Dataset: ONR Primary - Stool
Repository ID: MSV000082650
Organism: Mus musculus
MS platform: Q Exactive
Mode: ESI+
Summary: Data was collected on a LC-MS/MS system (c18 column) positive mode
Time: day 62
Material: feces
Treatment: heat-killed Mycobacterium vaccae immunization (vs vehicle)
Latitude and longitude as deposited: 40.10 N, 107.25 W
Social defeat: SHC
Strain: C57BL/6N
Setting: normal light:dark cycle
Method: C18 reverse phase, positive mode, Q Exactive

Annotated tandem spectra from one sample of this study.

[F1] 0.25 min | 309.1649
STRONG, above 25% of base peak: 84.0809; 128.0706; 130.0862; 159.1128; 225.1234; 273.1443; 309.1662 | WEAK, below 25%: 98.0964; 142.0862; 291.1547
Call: fructosyl-lysine, C12H24N2O7, [M+H]+, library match (level 2). SMILES NC(CCCCNCC(=O)C(O)C(O)C(O)CO)C(=O)O.
Peak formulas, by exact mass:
84.0809: C5H10N+
98.0964: C6H12N+
128.0706: C6H10NO2+
130.0862: C6H12NO2+ from *CCCCC(N)C(=O)O
159.1128: C7H15N2O2+ from *CNCCCCC(N)C(=O)O
225.1234: C11H17N2O3+ loss of CH8O4
273.1443: C12H21N2O5+ loss of 2 H2O
291.1547: C12H23N2O6+ loss of H2O
309.1662: C12H25N2O7+ precursor

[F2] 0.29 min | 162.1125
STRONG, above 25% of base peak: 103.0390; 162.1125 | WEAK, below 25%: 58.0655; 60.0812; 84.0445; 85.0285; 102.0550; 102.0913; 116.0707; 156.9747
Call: Composition C7H16NO3+; not identified further. Confidence 1.00.
Peak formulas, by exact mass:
58.0655: C3H8N+
60.0812: C3H10N+
84.0445: C4H6NO+ loss of C3H10O2
85.0285: C4H5O2+ loss of C3H11NO
102.0550: C4H8NO2+ loss of C3H8O
102.0913: C5H12NO+ loss of C2H4O2
103.0390: C4H7O3+ loss of C3H9N
116.0707: C5H10NO2+ loss of C2H6O
162.1125: C7H16NO3+ precursor

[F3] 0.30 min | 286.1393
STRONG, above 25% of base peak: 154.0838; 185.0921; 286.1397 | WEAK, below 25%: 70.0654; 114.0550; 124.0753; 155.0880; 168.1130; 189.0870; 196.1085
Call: Composition C12H20N3O5+; not identified further. Likely class: Carboxylic acids and derivatives. Confidence 0.99.
Structure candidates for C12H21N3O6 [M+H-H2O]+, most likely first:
Nicotianamine, NC(CCNC(CCN1CCC1C(=O)O)C(=O)O)C(=O)O 30%
something else 70%
Peak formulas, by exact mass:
70.0654: C4H8N+
114.0550: C5H8NO2+
185.0921: C8H13N2O3+
189.0870: C7H13N2O4+ loss of C5H7NO
286.1397: C12H20N3O5+ precursor

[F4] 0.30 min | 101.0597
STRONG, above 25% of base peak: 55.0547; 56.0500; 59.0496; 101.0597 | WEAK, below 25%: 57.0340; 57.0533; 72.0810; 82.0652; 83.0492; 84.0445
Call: Ion C5H9O2+, likely [M+H]+ of C5H8O2; structure open. Confidence 0.98.
Structure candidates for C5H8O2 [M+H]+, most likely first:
5-valerolactone, O=C1CCCCO1 25%
4-pentenoic acid, C=CCCC(=O)O 5%
Gamma-Valerolactone, CC1CCC(=O)O1 5%
Glutaraldehyde, O=CCCCC=O 3%
something else 62%
Peak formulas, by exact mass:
55.0547: C4H7+ loss of CH2O2
59.0496: C3H7O+ loss of C2H2O
83.0492: C5H7O+ loss of H2O
101.0597: C5H9O2+ precursor

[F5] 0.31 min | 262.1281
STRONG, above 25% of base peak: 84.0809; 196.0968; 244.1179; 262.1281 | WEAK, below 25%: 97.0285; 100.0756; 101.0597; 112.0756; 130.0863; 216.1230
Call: Composition C11H20NO6+; not identified further. Confidence 0.99.
Structure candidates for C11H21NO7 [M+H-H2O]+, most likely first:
O=C(O)CCCCNCC(=O)C(O)C(O)C(O)CO 14%
something else 86%
Peak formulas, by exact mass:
84.0809: C5H10N+
97.0285: C5H5O2+
100.0756: C5H10NO+
101.0597: C5H9O2+
112.0756: C6H10NO+
130.0863: C6H12NO2+
196.0968: C10H14NO3+ loss of CH6O3
216.1230: C10H18NO4+ loss of CH2O2
244.1179: C11H18NO5+ loss of H2O
262.1281: C11H20NO6+ precursor

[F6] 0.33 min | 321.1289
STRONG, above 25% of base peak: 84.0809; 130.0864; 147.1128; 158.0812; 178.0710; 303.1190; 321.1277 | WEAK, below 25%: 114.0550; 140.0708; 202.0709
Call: Ion C12H21N2O8+, likely [M+H]+ of C12H20N2O8; structure open. Likely class: Carboxylic acids and derivatives. Confidence 0.94.
Structure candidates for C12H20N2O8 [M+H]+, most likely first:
Mugineic acid, O=C(O)C(O)CCNC(C(=O)O)C(O)CN1CCC1C(=O)O 14%
something else 86%
Peak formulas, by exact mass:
84.0809: C5H10N+
114.0550: C5H8NO2+
130.0864: C6H12NO2+
140.0708: C7H10NO2+
147.1128: C6H15N2O2+
158.0812: C7H12NO3+
178.0710: C6H12NO5+
202.0709: C8H12NO5+
303.1190: C12H19N2O7+ loss of H2O
321.1277: C12H21N2O8+ precursor

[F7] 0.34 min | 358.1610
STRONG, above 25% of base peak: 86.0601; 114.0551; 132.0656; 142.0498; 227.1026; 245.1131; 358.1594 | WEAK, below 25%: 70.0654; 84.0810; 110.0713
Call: Ion C15H24N3O7+, likely [M+H]+ of C15H23N3O7; structure open. Likely class: Carboxylic acids and derivatives. Confidence 0.99.
Structure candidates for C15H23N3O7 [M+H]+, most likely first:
O=C(O)C1CC(O)CN1C(=O)C1CC(O)CN1C(=O)C1CC(O)CN1 23%
CCC(=O)NCC(=O)N1CC(O)CC1C(=O)N1CC(O)CC1C(=O)O (in silico) 4%
something else 73%
Peak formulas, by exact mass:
70.0654: C4H8N+
84.0810: C5H10N+
86.0601: C4H8NO+
110.0713: C5H8N3+
114.0551: C5H8NO2+
132.0656: C5H10NO3+
142.0498: C6H8NO3+
227.1026: C10H15N2O4+
245.1131: C10H17N2O5+
358.1594: C15H24N3O7+ precursor

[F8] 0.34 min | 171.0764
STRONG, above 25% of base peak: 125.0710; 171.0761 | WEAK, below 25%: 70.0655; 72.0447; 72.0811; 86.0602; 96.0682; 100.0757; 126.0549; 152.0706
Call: Composition C7H11N2O3+; not identified further. Confidence 1.00.
Peak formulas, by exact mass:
70.0655: C4H8N+
72.0447: C3H6NO+ loss of C4H5NO2
72.0811: C4H10N+ loss of C3HNO3
86.0602: C4H8NO+ loss of C3H3NO2
100.0757: C5H10NO+ loss of C2HNO2
125.0710: C6H9N2O+ loss of CH2O2
126.0549: C6H8NO2+ loss of CH3NO
171.0761: C7H11N2O3+ precursor

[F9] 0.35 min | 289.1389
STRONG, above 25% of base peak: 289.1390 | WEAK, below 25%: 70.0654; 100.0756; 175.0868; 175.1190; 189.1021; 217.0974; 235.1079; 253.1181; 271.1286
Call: Ion C12H21N2O6+, likely [M+H]+ of C12H20N2O6; structure open. Likely class: Diazines. Confidence 0.91.
Structure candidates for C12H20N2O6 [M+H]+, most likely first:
4-[6-(2,3,4-trihydroxybutyl)pyrazin-2-yl]butane-1,2,3-triol, OCC(O)C(O)Cc1cncc(CC(O)C(O)CO)n1 8%
4-[5-(2,3,4-trihydroxybutyl)pyrazin-2-yl]butane-1,2,3-triol, OCC(O)C(O)Cc1cnc(CC(O)C(O)CO)cn1 (in silico) 6%
1-[5-(3,4-dihydroxybutyl)pyrazin-2-yl]butane-1,2,3,4-tetrol, OCC(O)CCc1cnc(C(O)C(O)C(O)CO)cn1 5%
something else 81%
Peak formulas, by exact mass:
70.0654: C4H8N+
100.0756: C5H10NO+
175.0868: C10H11N2O+
189.1021: C11H13N2O+
217.0974: C12H13N2O2+ loss of H8O4
235.1079: C12H15N2O3+ loss of 3 H2O
253.1181: C12H17N2O4+ loss of 2 H2O
271.1286: C12H19N2O5+ loss of H2O
289.1390: C12H21N2O6+ precursor

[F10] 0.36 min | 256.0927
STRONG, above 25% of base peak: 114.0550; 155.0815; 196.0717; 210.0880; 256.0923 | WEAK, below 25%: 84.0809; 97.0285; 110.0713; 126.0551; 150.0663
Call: Ion C10H14N3O5+, likely [M+H]+ of C10H13N3O5; structure open. Confidence 0.82.
Peak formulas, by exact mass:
84.0809: C5H10N+
97.0285: C5H5O2+
110.0713: C5H8N3+
114.0550: C5H8NO2+
126.0551: C6H8NO2+
150.0663: C7H8N3O+
155.0815: C7H11N2O2+
196.0717: C8H10N3O3+ loss of C2H4O2
210.0880: C9H12N3O3+ loss of CH2O2
256.0923: C10H14N3O5+ precursor

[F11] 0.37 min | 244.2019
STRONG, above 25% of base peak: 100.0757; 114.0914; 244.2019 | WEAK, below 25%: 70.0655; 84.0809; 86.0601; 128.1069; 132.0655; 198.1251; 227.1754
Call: Composition C12H26N3O2+; not identified further. Likely class: Carboxylic acids and derivatives. Confidence 1.00.
Peak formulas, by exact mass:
70.0655: C4H8N+
84.0809: C5H10N+
86.0601: C4H8NO+
100.0757: C5H10NO+
114.0914: C6H12NO+
128.1069: C7H14NO+
227.1754: C12H23N2O2+ loss of NH3
244.2019: C12H26N3O2+ precursor

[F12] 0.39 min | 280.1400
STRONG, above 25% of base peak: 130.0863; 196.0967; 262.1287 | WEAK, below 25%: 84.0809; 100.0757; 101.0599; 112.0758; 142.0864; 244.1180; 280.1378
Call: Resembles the [M+H]+ spectrum of a known compound (CC(CO)NC(C=O)C(O)C(O)C(O)CO, m/z 238.1285); the precursor differs by +C2H2O. Formula C11H21NO7, [M+H]+. Treat the relationship as a lead only.
Peak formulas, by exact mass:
84.0809: C5H10N+
100.0757: C5H10NO+
112.0758: C6H10NO+
130.0863: C6H12NO2+
142.0864: C7H12NO2+
196.0967: C10H14NO3+ loss of CH8O4
244.1180: C11H18NO5+ loss of 2 H2O
262.1287: C11H20NO6+ loss of H2O
280.1378: C11H22NO7+ precursor

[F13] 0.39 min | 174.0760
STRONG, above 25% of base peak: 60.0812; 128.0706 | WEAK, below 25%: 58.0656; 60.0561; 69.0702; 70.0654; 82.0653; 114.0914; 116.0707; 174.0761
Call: Ion C7H12NO4+, likely [M+H]+ of C7H11NO4; structure open. Likely class: Carboxylic acids and derivatives. Confidence 0.92.
Structure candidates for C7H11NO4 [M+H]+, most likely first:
2,6-Piperidinedicarboxylic acid, O=C(O)C1CCCC(C(=O)O)N1 13%
something else 87%
Peak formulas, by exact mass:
58.0656: C3H8N+
60.0812: C3H10N+
69.0702: C5H9+
70.0654: C4H8N+
82.0653: C5H8N+ loss of C2H4O4
116.0707: C5H10NO2+ loss of C2H2O2
128.0706: C6H10NO2+ loss of CH2O2
174.0761: C7H12NO4+ precursor

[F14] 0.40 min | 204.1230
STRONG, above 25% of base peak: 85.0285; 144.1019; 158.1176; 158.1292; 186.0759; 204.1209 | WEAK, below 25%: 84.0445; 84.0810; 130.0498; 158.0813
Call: Composition C9H18NO4+; not identified further. Confidence 1.00.
Peak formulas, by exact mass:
84.0445: C4H6NO+
84.0810: C5H10N+
85.0285: C4H5O2+
130.0498: C5H8NO3+ loss of C4H10O
144.1019: C7H14NO2+ loss of C2H4O2
158.0813: C7H12NO3+ loss of C2H6O
158.1176: C8H16NO2+ loss of CH2O2
204.1209: C9H18NO4+ precursor

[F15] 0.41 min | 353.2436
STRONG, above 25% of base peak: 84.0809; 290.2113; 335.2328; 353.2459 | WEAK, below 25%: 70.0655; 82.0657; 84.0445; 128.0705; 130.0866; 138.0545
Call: Not annotated.

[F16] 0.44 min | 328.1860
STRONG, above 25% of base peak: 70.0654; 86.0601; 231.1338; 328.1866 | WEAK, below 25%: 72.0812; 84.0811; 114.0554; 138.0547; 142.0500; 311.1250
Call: Ion C15H26N3O5+, likely [M+H]+ of C15H25N3O5; structure open. Likely class: Carboxylic acids and derivatives. Confidence 0.99.
Structure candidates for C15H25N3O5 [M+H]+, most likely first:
CC(C)C(NC(=O)C1CC(O)CN1C(=O)C1CCCN1)C(=O)O (in silico) 20%
something else 80%
Peak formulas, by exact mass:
70.0654: C4H8N+
72.0812: C4H10N+
84.0811: C5H10N+
86.0601: C4H8NO+
142.0500: C6H8NO3+
231.1338: C10H19N2O4+ loss of C5H7NO
328.1866: C15H26N3O5+ precursor

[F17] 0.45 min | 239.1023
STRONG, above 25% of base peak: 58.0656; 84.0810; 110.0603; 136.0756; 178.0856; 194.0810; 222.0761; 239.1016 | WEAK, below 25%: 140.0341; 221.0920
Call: Composition C11H15N2O4+; not identified further. Confidence 0.99.
Peak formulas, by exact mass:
58.0656: C3H8N+
84.0810: C5H10N+
110.0603: C6H8NO+
136.0756: C8H10NO+
140.0341: C6H6NO3+ loss of C5H9NO
178.0856: C10H12NO2+ loss of CH3NO2
194.0810: C10H12NO3+ loss of CH3NO
221.0920: C11H13N2O3+ loss of H2O
222.0761: C11H12NO4+ loss of NH3
239.1016: C11H15N2O4+ precursor

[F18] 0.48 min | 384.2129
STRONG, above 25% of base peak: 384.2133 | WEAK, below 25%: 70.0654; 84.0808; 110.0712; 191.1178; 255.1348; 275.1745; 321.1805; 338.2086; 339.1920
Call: Ion C18H30N3O6+, likely [M+H]+ of C18H29N3O6; structure open. Likely class: Carboxylic acids and derivatives. Confidence 0.95.
Peak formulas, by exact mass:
70.0654: C4H8N+
84.0808: C5H10N+
110.0712: C5H8N3+
191.1178: C11H15N2O+
255.1348: C12H19N2O4+
275.1745: C16H23N2O2+
321.1805: C17H25N2O4+ loss of CH5NO2
338.2086: C17H28N3O4+ loss of CH2O2
339.1920: C17H27N2O5+ loss of CH3NO
384.2133: C18H30N3O6+ precursor

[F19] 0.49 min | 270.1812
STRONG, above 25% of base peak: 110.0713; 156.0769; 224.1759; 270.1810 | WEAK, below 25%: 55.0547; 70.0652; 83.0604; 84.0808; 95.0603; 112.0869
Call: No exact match. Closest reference: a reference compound, CCCCCC(CC)NC(Cc1cnc[nH]1)C(=O)O ([M+H]+ 268.2020), shifted by +1.9793 (+O -CH2). So [M+H]+ of C13H23N3O3.
Peak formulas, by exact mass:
83.0604: C4H7N2+
95.0603: C5H7N2+
110.0713: C5H8N3+
112.0869: C5H10N3+
156.0769: C6H10N3O2+
224.1759: C12H22N3O+ loss of CH2O2
270.1810: C13H24N3O3+ precursor

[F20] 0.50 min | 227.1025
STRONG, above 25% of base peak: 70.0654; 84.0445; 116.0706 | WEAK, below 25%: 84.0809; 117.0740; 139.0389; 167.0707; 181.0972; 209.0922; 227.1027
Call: [M+H]+ of PyroGlu-Pro (C10H14N2O4); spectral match. O=C1CCC(C(=O)N2CCCC2C(=O)O)N1.
Peak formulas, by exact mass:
70.0654: C4H8N+ pyrrolinium (proline/pyrrolidine immonium)
84.0445: C4H6NO+ from *C1CCC(=O)N1
84.0809: C5H10N+
116.0706: C5H10NO2+
139.0389: C7H7O3+ loss of C3H8N2O
167.0707: C9H11O3+ loss of CH4N2O
181.0972: C9H13N2O2+ loss of CH2O2
209.0922: C10H13N2O3+ loss of H2O
227.1027: C10H15N2O4+ precursor
